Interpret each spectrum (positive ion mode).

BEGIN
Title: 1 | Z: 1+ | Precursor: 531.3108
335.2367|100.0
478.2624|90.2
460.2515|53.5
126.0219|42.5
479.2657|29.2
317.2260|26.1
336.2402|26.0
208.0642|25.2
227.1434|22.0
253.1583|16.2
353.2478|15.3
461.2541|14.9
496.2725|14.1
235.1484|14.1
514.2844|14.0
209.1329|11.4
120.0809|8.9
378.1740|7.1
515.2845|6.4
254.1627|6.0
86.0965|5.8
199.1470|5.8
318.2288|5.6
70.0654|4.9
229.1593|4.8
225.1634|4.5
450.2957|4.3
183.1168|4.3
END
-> Ion C26H47N2O7S+, likely [M+NH4]+ of C26H43NO7S; structure open. Class: Steroids and steroid derivatives. (p = 0.96). Retention time: 3.0 min.
Ranked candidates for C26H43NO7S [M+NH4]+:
7-oxo-taurodeoxycholate, CC(CCC(=O)NCCS(=O)(=O)O)C1CCC2C3C(=O)CC4CC(O)CCC4(C)C3CC(O)C12C, p=44%
none of these, p=56%
Fragment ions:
70.0654: C4H8N+
86.0965: C5H12N+
120.0809: C8H10N+
126.0219: C2H8NO3S+
183.1168: C14H15+
199.1470: C15H19+
208.0642: C7H14NO4S+
225.1634: C17H21+
227.1434: C16H19O+
229.1593: C16H21O+
460.2515: C26H38NO4S+ (loss of H9NO3)
478.2624: C26H40NO5S+ (loss of 2 H2O + NH3)
496.2725: C26H42NO6S+ (loss of H2O + NH3)
514.2844: C26H44NO7S+ (loss of NH3)

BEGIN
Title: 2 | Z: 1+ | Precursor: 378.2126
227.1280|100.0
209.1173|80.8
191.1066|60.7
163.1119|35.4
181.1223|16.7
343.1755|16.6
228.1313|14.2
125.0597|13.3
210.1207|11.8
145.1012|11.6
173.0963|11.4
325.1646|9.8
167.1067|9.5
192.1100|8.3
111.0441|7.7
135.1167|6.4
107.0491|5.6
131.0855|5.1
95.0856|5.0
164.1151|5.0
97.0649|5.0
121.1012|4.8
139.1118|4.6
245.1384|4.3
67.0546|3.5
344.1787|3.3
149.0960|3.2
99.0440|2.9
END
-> Ion C17H32NO8+, likely [M+NH4]+ of C17H28O8; structure open. (p = 0.97). Retention time: 3.0 min.
Fragment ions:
95.0856: C7H11+
97.0649: C6H9O+
107.0491: C7H7O+
111.0441: C6H7O2+
121.1012: C9H13+
125.0597: C7H9O2+
131.0855: C10H11+
135.1167: C10H15+
139.1118: C9H15O+
145.1012: C11H13+
163.1119: C11H15O+
167.1067: C10H15O2+
173.0963: C12H13O+
181.1223: C11H17O2+
191.1066: C12H15O2+
227.1280: C12H19O4+
245.1384: C12H21O5+
325.1646: C17H25O6+ (loss of 2 H2O + NH3)
343.1755: C17H27O7+ (loss of H2O + NH3)

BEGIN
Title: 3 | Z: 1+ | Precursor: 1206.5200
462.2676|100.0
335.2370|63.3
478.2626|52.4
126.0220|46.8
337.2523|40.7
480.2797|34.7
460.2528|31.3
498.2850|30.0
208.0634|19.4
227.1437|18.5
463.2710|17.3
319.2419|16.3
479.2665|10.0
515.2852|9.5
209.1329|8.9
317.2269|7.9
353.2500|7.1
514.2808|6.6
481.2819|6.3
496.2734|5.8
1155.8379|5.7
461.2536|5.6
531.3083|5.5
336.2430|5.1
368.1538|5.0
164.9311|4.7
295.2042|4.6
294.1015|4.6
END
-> No confident match or formula. Retention time: 3.0 min.

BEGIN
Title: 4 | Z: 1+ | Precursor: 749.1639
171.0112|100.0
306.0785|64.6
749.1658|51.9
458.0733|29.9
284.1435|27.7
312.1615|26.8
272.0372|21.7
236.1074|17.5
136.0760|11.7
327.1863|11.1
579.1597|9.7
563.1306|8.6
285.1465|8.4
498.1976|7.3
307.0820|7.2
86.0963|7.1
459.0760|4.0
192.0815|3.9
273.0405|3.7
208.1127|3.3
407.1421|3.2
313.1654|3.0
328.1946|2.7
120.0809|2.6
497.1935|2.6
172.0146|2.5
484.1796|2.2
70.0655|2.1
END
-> [M+H]+ of Acid Blue 9 (C37H36N2O9S3); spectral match. CCN(Cc1cccc(S(=O)(=O)[O-])c1)c1ccc(C(=C2C=CC(=[N+](CC)Cc3cccc(S(=O)(=O)O)c3)C=C2)c2ccccc2S(=O)(=O)O)cc1. (Benzenoids / Benzene and substituted derivatives). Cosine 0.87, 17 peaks. Retention time: 3.1 min.
Fragment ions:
136.0760: C8H10NO+
171.0112: C7H7O3S+
208.1127: C15H14N+
236.1074: C16H14NO+
272.0372: C14H10NO3S+
284.1435: C21H18N+
306.0785: C15H16NO4S+
327.1863: C23H23N2+
749.1658: C37H37N2O9S3+ precursor

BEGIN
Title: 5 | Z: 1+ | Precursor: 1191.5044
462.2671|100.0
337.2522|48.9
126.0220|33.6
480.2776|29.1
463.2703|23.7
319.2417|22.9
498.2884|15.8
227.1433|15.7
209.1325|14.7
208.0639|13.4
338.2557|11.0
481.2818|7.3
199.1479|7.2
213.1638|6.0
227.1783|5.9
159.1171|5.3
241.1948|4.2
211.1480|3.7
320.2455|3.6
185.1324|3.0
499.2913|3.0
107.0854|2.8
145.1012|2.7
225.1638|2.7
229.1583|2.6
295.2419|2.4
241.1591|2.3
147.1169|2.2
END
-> Unassigned. Retention time: 3.1 min.

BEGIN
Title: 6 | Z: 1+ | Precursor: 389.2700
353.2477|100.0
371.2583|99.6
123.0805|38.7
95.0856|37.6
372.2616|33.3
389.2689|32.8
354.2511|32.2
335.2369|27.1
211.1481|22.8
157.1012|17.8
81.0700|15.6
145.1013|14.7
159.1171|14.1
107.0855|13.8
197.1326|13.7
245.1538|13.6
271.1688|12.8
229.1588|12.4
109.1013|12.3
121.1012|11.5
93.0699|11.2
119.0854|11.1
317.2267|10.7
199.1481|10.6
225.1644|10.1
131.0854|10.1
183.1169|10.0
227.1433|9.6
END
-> Ion formula C24H37O4+; adduct and structure open. Class: Steroids and steroid derivatives. (p = 1.00). Retention time: 3.1 min.
Fragment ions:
81.0700: C6H9+
93.0699: C7H9+
95.0856: C7H11+
107.0855: C8H11+
109.1013: C8H13+
119.0854: C9H11+
121.1012: C9H13+
123.0805: C8H11O+
131.0854: C10H11+
145.1013: C11H13+
157.1012: C12H13+
159.1171: C12H15+
183.1169: C14H15+
197.1326: C15H17+
199.1481: C15H19+
211.1481: C16H19+
225.1644: C17H21+
227.1433: C16H19O+
229.1588: C16H21O+
245.1538: C16H21O2+
271.1688: C18H23O2+
317.2267: C24H29+ (loss of H8O4)
335.2369: C24H31O+ (loss of 3 H2O)
353.2477: C24H33O2+ (loss of 2 H2O)
371.2583: C24H35O3+ (loss of H2O)
389.2689: C24H37O4+ precursor

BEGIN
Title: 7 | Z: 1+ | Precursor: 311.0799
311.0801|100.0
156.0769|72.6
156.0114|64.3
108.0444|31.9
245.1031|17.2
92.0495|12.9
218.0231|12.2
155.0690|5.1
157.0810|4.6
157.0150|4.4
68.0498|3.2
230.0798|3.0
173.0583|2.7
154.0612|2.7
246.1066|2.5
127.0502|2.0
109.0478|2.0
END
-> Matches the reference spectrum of Sulfadimethoxine. Formula C12H14N4O4S, ion [M+H]+, structure c1cc(S(=O)(=O)Nc2cc(OC)nc(OC)n2)ccc1N. The isomer Sulfadoxine (COc1ncnc(NS(=O)(=O)c2ccc(N)cc2)c1OC) fits about as well. Class: Benzene and substituted derivatives. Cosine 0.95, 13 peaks. Retention time: 3.1 min.
Fragment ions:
92.0495: C6H6N+
108.0444: C6H6NO+
127.0502: C5H7N2O2+
154.0612: C6H8N3O2+
156.0114: C6H6NO2S+
156.0769: C6H10N3O2+
218.0231: C6H8N3O4S+ (loss of C6H7N)
245.1031: C12H13N4O2+ (loss of H2O2S)
311.0801: C12H15N4O4S+ precursor

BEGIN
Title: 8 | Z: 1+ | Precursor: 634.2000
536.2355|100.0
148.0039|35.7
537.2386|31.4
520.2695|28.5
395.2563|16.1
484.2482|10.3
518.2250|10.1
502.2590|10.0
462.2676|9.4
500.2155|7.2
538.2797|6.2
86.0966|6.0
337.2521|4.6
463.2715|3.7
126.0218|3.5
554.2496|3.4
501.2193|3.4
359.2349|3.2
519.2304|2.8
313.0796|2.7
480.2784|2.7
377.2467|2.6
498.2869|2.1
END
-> Unassigned. Retention time: 3.1 min.

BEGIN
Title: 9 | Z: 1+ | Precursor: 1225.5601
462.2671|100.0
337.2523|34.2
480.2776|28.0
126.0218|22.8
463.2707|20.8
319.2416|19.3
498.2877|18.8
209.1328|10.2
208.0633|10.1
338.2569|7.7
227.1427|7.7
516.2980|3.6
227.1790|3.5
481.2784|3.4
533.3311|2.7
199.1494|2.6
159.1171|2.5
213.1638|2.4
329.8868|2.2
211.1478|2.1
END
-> Unassigned. Retention time: 3.1 min.

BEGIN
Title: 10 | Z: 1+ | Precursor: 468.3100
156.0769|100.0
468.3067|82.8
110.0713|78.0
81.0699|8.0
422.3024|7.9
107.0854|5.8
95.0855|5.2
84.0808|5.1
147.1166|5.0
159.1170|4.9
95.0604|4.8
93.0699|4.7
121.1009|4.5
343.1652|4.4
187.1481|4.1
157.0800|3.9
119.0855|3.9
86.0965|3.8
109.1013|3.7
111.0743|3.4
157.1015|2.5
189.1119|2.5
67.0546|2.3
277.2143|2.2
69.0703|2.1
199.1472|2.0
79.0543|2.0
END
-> Ion C24H42N3O6+, likely [M+H]+ of C24H41N3O6; structure open. (p = 0.92). Retention time: 3.2 min.
Fragment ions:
81.0699: C6H9+
84.0808: C5H10N+
93.0699: C7H9+
95.0604: C5H7N2+
95.0855: C7H11+
107.0854: C8H11+
110.0713: C5H8N3+
121.1009: C9H13+
147.1166: C11H15+
156.0769: C6H10N3O2+
159.1170: C12H15+
187.1481: C14H19+
422.3024: C23H40N3O4+ (loss of CH2O2)
468.3067: C24H42N3O6+ precursor

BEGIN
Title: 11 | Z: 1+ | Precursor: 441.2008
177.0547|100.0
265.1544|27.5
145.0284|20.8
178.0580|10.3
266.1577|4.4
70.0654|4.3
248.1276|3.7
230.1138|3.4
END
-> Diferuloyl putrescine, C24H28N2O6, [M+H]+, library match (level 2). SMILES COc1cc(C=CC(=O)NCCCCNC(=O)C=Cc2ccc(O)c(OC)c2)ccc1O. Compound class: Phenols. Retention time: 3.2 min.
Fragment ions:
145.0284: C9H5O2+
177.0547: C10H9O3+ feruloyl acylium
248.1276: C14H18NO3+ (piece *CCCCNC(=O)C=Cc1ccc(O)c(OC)c1)
265.1544: C14H21N2O3+ (piece *NCCCCNC(=O)C=Cc1ccc(O)c(OC)c1)

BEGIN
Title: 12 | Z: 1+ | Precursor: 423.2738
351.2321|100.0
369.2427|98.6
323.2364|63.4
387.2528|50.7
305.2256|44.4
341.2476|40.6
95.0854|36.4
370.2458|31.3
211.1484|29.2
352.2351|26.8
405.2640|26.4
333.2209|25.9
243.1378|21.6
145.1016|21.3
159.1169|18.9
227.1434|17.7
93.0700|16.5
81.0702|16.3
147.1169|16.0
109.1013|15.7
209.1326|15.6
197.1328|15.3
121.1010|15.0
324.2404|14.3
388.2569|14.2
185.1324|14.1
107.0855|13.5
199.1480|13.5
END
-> Ion C24H39O6+, likely [M+H]+ of C24H38O6; structure open. Class: Steroids and steroid derivatives. (p = 0.99). Retention time: 3.2 min.
Ranked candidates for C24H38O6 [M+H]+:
CC(CCC(=O)O)C1CCC2C3C(=O)C(O)C4CC(O)CCC4(C)C3CC(O)C12C, p=9%
CC(CCC(=O)O)C1CCC2C3C(O)CC4CC(O)CCC4(C)C3C(=O)C(O)C12C, p=8%
none of these, p=83%
Fragment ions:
81.0702: C6H9+
93.0700: C7H9+
95.0854: C7H11+
107.0855: C8H11+
109.1013: C8H13+
121.1010: C9H13+
145.1016: C11H13+
147.1169: C11H15+
159.1169: C12H15+
185.1324: C14H17+
197.1328: C15H17+
199.1480: C15H19+
209.1326: C16H17+
211.1484: C16H19+
227.1434: C16H19O+
305.2256: C23H29+
323.2364: C23H31O+
333.2209: C24H29O+ (loss of H10O5)
341.2476: C23H33O2+ (loss of CH6O4)
351.2321: C24H31O2+ (loss of H8O4)
369.2427: C24H33O3+ (loss of 3 H2O)
387.2528: C24H35O4+ (loss of 2 H2O)
405.2640: C24H37O5+ (loss of H2O)

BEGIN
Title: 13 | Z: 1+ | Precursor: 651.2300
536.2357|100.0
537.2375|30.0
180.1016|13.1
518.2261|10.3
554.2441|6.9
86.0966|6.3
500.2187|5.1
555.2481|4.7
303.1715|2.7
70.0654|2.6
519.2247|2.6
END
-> Not annotated. Retention time: 3.3 min.

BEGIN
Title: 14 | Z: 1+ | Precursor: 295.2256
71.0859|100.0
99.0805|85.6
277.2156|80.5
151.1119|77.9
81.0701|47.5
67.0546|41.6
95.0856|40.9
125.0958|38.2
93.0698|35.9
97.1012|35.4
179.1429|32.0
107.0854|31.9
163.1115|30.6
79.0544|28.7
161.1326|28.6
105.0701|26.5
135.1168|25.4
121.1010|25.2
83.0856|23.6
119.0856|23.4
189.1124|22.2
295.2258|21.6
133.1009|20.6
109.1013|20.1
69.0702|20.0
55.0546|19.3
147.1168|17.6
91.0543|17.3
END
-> Ion formula C18H31O3+; adduct and structure open. (p = 1.00). Retention time: 3.3 min.
Fragment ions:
55.0546: C4H7+
67.0546: C5H7+
69.0702: C5H9+
71.0859: C5H11+
79.0544: C6H7+
81.0701: C6H9+
83.0856: C6H11+
91.0543: C7H7+
93.0698: C7H9+
95.0856: C7H11+
97.1012: C7H13+
99.0805: C6H11O+
105.0701: C8H9+
107.0854: C8H11+
109.1013: C8H13+
119.0856: C9H11+
121.1010: C9H13+
125.0958: C8H13O+
133.1009: C10H13+
135.1168: C10H15+
147.1168: C11H15+
151.1119: C10H15O+
161.1326: C12H17+
163.1115: C11H15O+
179.1429: C12H19O+
277.2156: C18H29O2+ (loss of H2O)
295.2258: C18H31O3+ precursor

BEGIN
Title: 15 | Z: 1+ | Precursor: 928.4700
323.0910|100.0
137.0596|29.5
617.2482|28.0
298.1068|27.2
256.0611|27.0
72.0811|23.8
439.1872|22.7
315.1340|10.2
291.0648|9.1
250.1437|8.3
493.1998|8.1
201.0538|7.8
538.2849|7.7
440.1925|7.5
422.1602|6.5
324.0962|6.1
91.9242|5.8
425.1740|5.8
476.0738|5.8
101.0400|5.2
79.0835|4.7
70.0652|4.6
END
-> Unknown. Retention time: 3.4 min.

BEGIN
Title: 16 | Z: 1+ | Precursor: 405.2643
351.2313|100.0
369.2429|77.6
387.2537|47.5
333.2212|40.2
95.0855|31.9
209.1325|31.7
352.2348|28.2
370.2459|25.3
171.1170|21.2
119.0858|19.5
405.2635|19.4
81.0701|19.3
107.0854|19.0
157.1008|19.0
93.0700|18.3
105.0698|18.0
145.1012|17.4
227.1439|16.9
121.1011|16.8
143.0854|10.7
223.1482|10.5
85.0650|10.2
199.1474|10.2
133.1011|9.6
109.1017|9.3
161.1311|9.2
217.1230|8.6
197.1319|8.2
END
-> Ion formula C24H37O5+; adduct and structure open. Class: Steroids and steroid derivatives. (p = 1.00). Retention time: 3.5 min.
Fragment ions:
81.0701: C6H9+
85.0650: C5H9O+
93.0700: C7H9+
95.0855: C7H11+
105.0698: C8H9+
107.0854: C8H11+
109.1017: C8H13+
119.0858: C9H11+
121.1011: C9H13+
133.1011: C10H13+
143.0854: C11H11+
145.1012: C11H13+
157.1008: C12H13+
171.1170: C13H15+
197.1319: C15H17+
199.1474: C15H19+
209.1325: C16H17+
217.1230: C14H17O2+
227.1439: C16H19O+
333.2212: C24H29O+ (loss of H8O4)
351.2313: C24H31O2+ (loss of 3 H2O)
369.2429: C24H33O3+ (loss of 2 H2O)
387.2537: C24H35O4+ (loss of H2O)
405.2635: C24H37O5+ precursor

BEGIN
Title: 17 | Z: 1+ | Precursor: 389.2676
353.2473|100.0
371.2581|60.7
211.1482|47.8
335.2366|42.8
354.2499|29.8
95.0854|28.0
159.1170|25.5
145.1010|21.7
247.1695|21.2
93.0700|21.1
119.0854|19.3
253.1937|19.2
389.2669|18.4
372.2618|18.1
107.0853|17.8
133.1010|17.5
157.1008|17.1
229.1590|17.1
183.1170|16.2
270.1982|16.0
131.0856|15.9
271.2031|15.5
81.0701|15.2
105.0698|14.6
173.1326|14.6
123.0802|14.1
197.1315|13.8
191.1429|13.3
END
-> Ion formula C24H37O4+; adduct and structure open. Class: Steroids and steroid derivatives. (p = 1.00). Retention time: 3.5 min.
Fragment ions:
81.0701: C6H9+
93.0700: C7H9+
95.0854: C7H11+
105.0698: C8H9+
107.0853: C8H11+
119.0854: C9H11+
123.0802: C8H11O+
131.0856: C10H11+
133.1010: C10H13+
145.1010: C11H13+
157.1008: C12H13+
159.1170: C12H15+
173.1326: C13H17+
183.1170: C14H15+
191.1429: C13H19O+
197.1315: C15H17+
211.1482: C16H19+
229.1590: C16H21O+
247.1695: C16H23O2+
253.1937: C19H25+
270.1982: C19H26O+•
335.2366: C24H31O+ (loss of 3 H2O)
353.2473: C24H33O2+ (loss of 2 H2O)
371.2581: C24H35O3+ (loss of H2O)
389.2669: C24H37O4+ precursor

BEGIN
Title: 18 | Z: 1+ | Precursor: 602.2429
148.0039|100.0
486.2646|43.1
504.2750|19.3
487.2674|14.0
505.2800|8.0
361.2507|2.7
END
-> [M+Na]+ of C26H45NO9S2: taurodeoxycholic acid 3-sulfate, CC(CCC(=O)NCCS(=O)(=O)O)C1CCC2C3CCC4CC(OS(=O)(=O)O)CCC4(C)C3CC(O)C12C, or an isomer much like it. Class: Steroids and steroid derivatives. (p = 0.98). Retention time: 3.5 min.
Ranked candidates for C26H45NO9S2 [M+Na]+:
taurodeoxycholic acid 3-sulfate, CC(CCC(=O)NCCS(=O)(=O)O)C1CCC2C3CCC4CC(OS(=O)(=O)O)CCC4(C)C3CC(O)C12C, p=35%
Taurochenodeoxycholic acid 3-sulfate, CC(CCC(=O)NCCS(=O)(=O)O)C1CCC2C3C(O)CC4CC(OS(=O)(=O)O)CCC4(C)C3CCC12C, p=8%
Taurochenodeoxycholic acid 7-sulfate, CC(CCC(=O)NCCS(=O)(=O)O)C1CCC2C3C(OS(=O)(=O)O)CC4CC(O)CCC4(C)C3CCC12C, p=5%
none of these, p=52%
Fragment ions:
504.2750: C26H43NNaO5S+ (loss of H2O4S)

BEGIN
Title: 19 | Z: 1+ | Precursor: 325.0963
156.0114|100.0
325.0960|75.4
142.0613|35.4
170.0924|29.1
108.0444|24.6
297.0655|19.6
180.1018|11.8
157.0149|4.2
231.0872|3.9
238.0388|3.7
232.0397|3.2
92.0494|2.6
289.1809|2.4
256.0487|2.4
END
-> Ion C13H17N4O4S+, likely [M+H]+ of C13H16N4O4S; structure open. Class: Benzene and substituted derivatives. (p = 0.99). Retention time: 3.5 min.
Ranked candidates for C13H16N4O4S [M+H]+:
CCOc1nc(NS(=O)(=O)c2ccc(N)cc2)cc(OC)n1 (in silico), p=9%
CCOc1cc(NS(=O)(=O)c2ccc(N)cc2)nc(OC)n1 (in silico), p=5%
CCOc1cc(OC)nc(NS(=O)(=O)c2ccc(N)cc2)n1 (in silico), p=3%
none of these, p=83%
Fragment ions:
108.0444: C6H6NO+
142.0613: C5H8N3O2+
156.0114: C6H6NO2S+
170.0924: C7H12N3O2+
180.1018: C10H14NO2+
297.0655: C11H13N4O4S+ (loss of C2H4)
325.0960: C13H17N4O4S+ precursor

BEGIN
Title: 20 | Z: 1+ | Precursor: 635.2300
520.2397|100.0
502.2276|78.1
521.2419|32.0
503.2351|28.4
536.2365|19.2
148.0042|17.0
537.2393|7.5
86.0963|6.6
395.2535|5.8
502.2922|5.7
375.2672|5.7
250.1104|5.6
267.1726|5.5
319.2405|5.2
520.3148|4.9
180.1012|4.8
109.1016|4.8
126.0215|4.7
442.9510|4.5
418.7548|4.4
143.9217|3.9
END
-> Not annotated. Retention time: 3.5 min.

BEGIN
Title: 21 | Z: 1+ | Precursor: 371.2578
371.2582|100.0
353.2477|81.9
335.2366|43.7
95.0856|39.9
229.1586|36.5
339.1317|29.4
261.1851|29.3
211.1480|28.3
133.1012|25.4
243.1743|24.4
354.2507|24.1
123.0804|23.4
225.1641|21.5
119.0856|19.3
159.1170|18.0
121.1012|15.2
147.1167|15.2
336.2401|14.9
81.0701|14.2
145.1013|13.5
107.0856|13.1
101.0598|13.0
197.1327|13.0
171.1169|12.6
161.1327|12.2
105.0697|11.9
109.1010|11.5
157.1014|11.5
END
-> Ion formula C24H35O3+; adduct and structure open. Class: Steroids and steroid derivatives. (p = 1.00). Retention time: 3.5 min.
Fragment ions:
81.0701: C6H9+
95.0856: C7H11+
101.0598: C5H9O2+
105.0697: C8H9+
107.0856: C8H11+
109.1010: C8H13+
119.0856: C9H11+
121.1012: C9H13+
123.0804: C8H11O+
133.1012: C10H13+
145.1013: C11H13+
147.1167: C11H15+
157.1014: C12H13+
159.1170: C12H15+
161.1327: C12H17+
171.1169: C13H15+
197.1327: C15H17+
211.1480: C16H19+
225.1641: C17H21+
229.1586: C16H21O+
243.1743: C17H23O+
261.1851: C17H25O2+
335.2366: C24H31O+ (loss of 2 H2O)
353.2477: C24H33O2+ (loss of H2O)
371.2582: C24H35O3+ precursor

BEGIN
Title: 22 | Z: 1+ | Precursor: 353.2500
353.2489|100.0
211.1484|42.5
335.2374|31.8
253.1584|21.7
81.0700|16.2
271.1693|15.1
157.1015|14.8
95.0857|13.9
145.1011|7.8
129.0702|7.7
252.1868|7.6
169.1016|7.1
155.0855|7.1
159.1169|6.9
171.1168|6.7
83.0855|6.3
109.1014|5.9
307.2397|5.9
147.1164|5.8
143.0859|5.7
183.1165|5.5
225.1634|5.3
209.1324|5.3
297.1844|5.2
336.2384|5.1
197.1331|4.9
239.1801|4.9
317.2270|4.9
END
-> Ion formula C24H33O2+; adduct and structure open. Class: Steroids and steroid derivatives. (p = 0.94). Retention time: 3.6 min.
Ranked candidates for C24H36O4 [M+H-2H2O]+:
CC(CCC(=O)O)C1CCC2=C3CCC4CC(O)CCC4(C)C3=CC(O)C21C (in silico), p=6%
CC(C=CC(=O)O)C1CCC2C3C(=O)CC4CC(O)CCC4(C)C3CCC12C, p=4%
none of these, p=90%
Fragment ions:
81.0700: C6H9+
83.0855: C6H11+
95.0857: C7H11+
109.1014: C8H13+
129.0702: C10H9+
143.0859: C11H11+
145.1011: C11H13+
147.1164: C11H15+
155.0855: C12H11+
157.1015: C12H13+
159.1169: C12H15+
169.1016: C13H13+
171.1168: C13H15+
183.1165: C14H15+
197.1331: C15H17+
209.1324: C16H17+
211.1484: C16H19+
225.1634: C17H21+
239.1801: C18H23+
252.1868: C19H24+•
253.1584: C18H21O+
271.1693: C18H23O2+ (loss of C6H10)
297.1844: C20H25O2+ (loss of C4H8)
317.2270: C24H29+ (loss of 2 H2O)
335.2374: C24H31O+ (loss of H2O)
353.2489: C24H33O2+ precursor

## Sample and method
Species: Mus musculus
Instrument: Q Exactive
Preparation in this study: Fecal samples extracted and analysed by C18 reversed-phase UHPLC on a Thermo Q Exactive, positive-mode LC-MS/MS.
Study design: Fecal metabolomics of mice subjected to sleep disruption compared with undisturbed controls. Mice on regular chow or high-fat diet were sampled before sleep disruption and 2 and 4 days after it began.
Treatment: sleep disruption
Medium: high-fat diet
Time: day 4 of sleep disruption
Latitude and longitude as deposited: 42.06 N, 87.67 W
Strain: C57BL/6N
Method: C18 RP UHPLC, Q Exactive, positive mode
Material: feces
Project: ONR MouseStudy
MassIVE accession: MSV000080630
